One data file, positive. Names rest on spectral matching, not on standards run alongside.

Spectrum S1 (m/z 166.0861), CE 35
{"peaks": [[120.0809, 100, "C8H10N+ loss of CH2O2"], [166.0861, 8, "C9H12NO2+ precursor"], [131.0492, 3, "C9H7O+ loss of H2O + NH3"]]}
Interpretation: [M+H]+ of Phenylalanine (C9H11NO2); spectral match. c1ccccc1CC(N)C(=O)O. Retention time: 350 s.

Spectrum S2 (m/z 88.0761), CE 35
{"peaks": [[88.0762, 100, "C4H10NO+ precursor"], [70.0658, 74, "C4H8N+ loss of H2O"], [71.0691, 7], [71.0498, 7, "C4H7O+ loss of NH3"], [60.0451, 4, "C2H6NO+ loss of C2H4"]]}
Interpretation: Ion formula C4H10NO+; adduct and structure open. Retention time: 357 s.
Chance of each structure for C4H9NO [M+H]+: 0.07 3-methylazetidin-2-ol, CC1CNC1O; 0.07 3-aminobut-3-en-2-ol, C=C(N)C(C)O; 0.06 2-(1-Aziridinyl)ethanol, OCCN1CC1; 0.04 2-aminobut-3-en-2-ol, C=CC(C)(N)O; 0.76 something else

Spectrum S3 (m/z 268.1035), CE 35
{"peaks": [[136.0617, 100, "C5H6N5+"], [268.1036, 18, "C10H14N5O4+ precursor"], [155.0424, 4]]}
Interpretation: Best ion formula, uncertain: C10H14N5O4+. Retention time: 350 s.
Chance of each structure for C10H13N5O4 [M+H]+: 0.12 2-(hydroxymethyl)-5-(2-imino-1H-purin-9-yl)oxolane-3,4-diol, N=c1nc2c(c[nH]1)ncn2C1OC(CO)C(O)C1O; 0.06 Adenosine, Nc1ncnc2c1ncn2C1OC(CO)C(O)C1O; 0.04 2-(6-aminopurin-9-yl)-5-methoxyoxolane-3,4-diol, COC1OC(n2cnc3c(N)ncnc32)C(O)C1O; 0.78 something else

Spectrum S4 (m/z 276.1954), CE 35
{"peaks": [[234.1849, 100, "C15H24NO+ loss of C2H2O"], [276.1954, 38, "C17H26NO2+ precursor"], [233.1897, 15, "C16H25O+ loss of HNCO"], [161.0960, 15, "C11H13O+"], [57.0706, 14, "C4H9+"], [177.1272, 11, "C12H17O+ loss of C5H9NO"], [217.1586, 8, "C15H21O+ loss of C2H5NO"], [220.1329, 7, "C13H18NO2+ loss of C4H8"], [259.1689, 6, "C17H23O2+ loss of NH3"], [203.1063, 4, "C13H15O2+ loss of C4H11N"], [163.1116, 4], [178.1226, 3]]}
Interpretation: Ion formula C17H26NO2+; adduct and structure open. Retention time: 353 s.
Chance of each structure for C17H25NO2 [M+H]+: 0.10 CC(C)(C)c1cc(C2CC(=O)N2)cc(C(C)(C)C)c1O (in silico); 0.03 3-(3,5-ditert-butyl-2-hydroxyphenyl)prop-2-enamide, CC(C)(C)c1cc(C=CC(N)=O)c(O)c(C(C)(C)C)c1; 0.87 something else

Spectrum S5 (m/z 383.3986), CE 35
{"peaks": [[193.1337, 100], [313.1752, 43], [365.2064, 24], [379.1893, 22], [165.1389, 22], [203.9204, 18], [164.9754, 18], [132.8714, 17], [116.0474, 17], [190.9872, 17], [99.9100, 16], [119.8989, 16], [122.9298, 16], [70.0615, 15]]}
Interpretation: Not annotated. Retention time: 359 s.

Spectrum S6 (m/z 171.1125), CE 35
{"peaks": [[171.1127, 100, "C8H15N2O2+ precursor"], [125.1074, 57, "C7H13N2+ loss of CH2O2"], [89.0715, 5, "C3H9N2O+ loss of C5H6O"], [72.0450, 3, "C3H6NO+ loss of C5H9NO"], [154.0862, 2]]}
Interpretation: C8H15N2O2+; most likely C8H14N2O2 as [M+H]+. No structure assigned. Likely class: Carboxylic acids and derivatives. Retention time: 355 s.

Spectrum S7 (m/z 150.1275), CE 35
{"peaks": [[150.1276, 100, "C10H16N+ precursor"], [135.1042, 2, "C9H13N+•"], [121.0886, 1, "C8H11N+•"]]}
Interpretation: Ion formula C10H16N+; adduct and structure open. Retention time: 361 s.

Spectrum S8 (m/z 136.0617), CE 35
{"peaks": [[136.0617, 100, "C5H6N5+ precursor"], [119.0354, 2, "C5H3N4+ loss of NH3"], [121.0886, 1], [94.0403, 1, "C4H4N3+ loss of CH2N2"]]}
Interpretation: Ion formula C5H6N5+; adduct and structure open. Retention time: 356 s.

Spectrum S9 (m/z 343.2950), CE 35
{"peaks": [[240.2319, 100, "C15H30NO+"], [95.0859, 3, "C7H11+"]]}
Interpretation: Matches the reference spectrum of Lauramidopropyl betaine. Formula C19H38N2O3, ion [M+H]+, structure CCCCCCCCCCCC(=O)NCCC[N+](C)(C)CC(=O)[O-]. Chain, branch and double-bond positions are not determined. Retention time: 356 s.

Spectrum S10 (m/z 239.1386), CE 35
{"peaks": [[239.1387, 100, "C12H19N2O3+ precursor"], [193.1334, 86, "C11H17N2O+ loss of CH2O2"], [221.1281, 22, "C12H17N2O2+ loss of H2O"], [56.0502, 16, "C3H6N+"], [165.1385, 16, "C10H17N2+ loss of C2H2O3"], [176.1068, 14, "C11H14NO+ loss of CH5NO2"], [212.1280, 13, "C11H18NO3+ loss of HCN"], [148.1119, 10, "C10H14N+ loss of C2H5NO3"], [166.1226, 8, "C10H16NO+ loss of C2H3NO2"], [164.1067, 6, "C10H14NO+ loss of C2H5NO2"], [194.1174, 5, "C11H16NO2+ loss of CH3NO"], [149.0961, 3], [110.0603, 3]]}
Interpretation: Ion formula C12H19N2O3+; adduct and structure open. Likely class: Carboxylic acids and derivatives. Retention time: 363 s.

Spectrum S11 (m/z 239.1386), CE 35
{"peaks": [[239.1389, 100, "C12H19N2O3+ precursor"], [193.1336, 80, "C11H17N2O+ loss of CH2O2"], [221.1284, 22, "C12H17N2O2+ loss of H2O"], [56.0503, 16, "C3H6N+"], [165.1386, 14, "C10H17N2+ loss of C2H2O3"], [212.1280, 14, "C11H18NO3+ loss of HCN"], [176.1071, 13, "C11H14NO+ loss of CH5NO2"], [148.1120, 10, "C10H14N+ loss of C2H5NO3"], [166.1227, 7, "C10H16NO+ loss of C2H3NO2"], [164.1071, 6, "C10H14NO+ loss of C2H5NO2"], [194.1174, 5, "C11H16NO2+ loss of CH3NO"], [110.0603, 4, "C6H8NO+"], [149.0963, 4, "C10H13O+ loss of C2H6N2O2"], [89.0602, 3]]}
Interpretation: Ion formula C12H19N2O3+; adduct and structure open. Likely class: Carboxylic acids and derivatives. Retention time: 352 s.

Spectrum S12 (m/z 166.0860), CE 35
{"peaks": [[120.0809, 100, "C8H10N+ loss of CH2O2"], [166.0862, 6, "C9H12NO2+ precursor"], [131.0492, 3, "C9H7O+ loss of H2O + NH3"]]}
Interpretation: C9H11NO2, seen as [M+H]+. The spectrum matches Phenylalanine, NC(Cc1ccccc1)C(=O)O (MSI level 2). Belongs to Organic acids and derivatives / Carboxylic acids and derivatives. Retention time: 361 s.

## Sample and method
Acquired on: Q Exactive
Run details: dose: 90 nM; latitude and longitude as deposited: 48.15 N, 123.01 W; method: HILIC positive mode DDA; treatment: 13C7,15N-labelled homarine; material: marine particulate matter on filter; time: 96 hours; setting: Puget Sound seawater, 8 m depth, summer
Project: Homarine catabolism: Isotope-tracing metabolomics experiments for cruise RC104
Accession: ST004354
